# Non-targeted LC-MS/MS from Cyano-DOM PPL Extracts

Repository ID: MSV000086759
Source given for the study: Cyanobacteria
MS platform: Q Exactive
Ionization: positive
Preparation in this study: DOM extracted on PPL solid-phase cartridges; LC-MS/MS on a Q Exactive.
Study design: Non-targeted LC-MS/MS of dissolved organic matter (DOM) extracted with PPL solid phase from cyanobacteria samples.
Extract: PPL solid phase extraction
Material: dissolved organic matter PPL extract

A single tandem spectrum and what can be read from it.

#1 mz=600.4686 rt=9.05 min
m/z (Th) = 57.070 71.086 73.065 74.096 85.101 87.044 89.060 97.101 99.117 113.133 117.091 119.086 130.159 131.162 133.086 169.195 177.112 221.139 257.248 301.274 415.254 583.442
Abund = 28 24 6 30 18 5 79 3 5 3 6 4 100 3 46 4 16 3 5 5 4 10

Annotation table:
1 (600.4686): The ion is C30H66NO10+. Class: Organooxygen compounds.
Peaks:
m/z 583.442 C30H63O10+ loss of NH3
m/z 301.274 C18H37O3+
m/z 257.248 C16H33O2+
m/z 177.112 C8H17O4+
m/z 169.195 C12H25+
m/z 133.086 C6H13O3+
m/z 119.086 C9H11+
m/z 117.091 C6H13O2+
m/z 99.117 C7H15+
m/z 89.060 C4H9O2+
m/z 87.044 C4H7O2+
m/z 85.101 C6H13+
m/z 73.065 C4H9O+
m/z 71.086 C5H11+
m/z 57.070 C4H9+
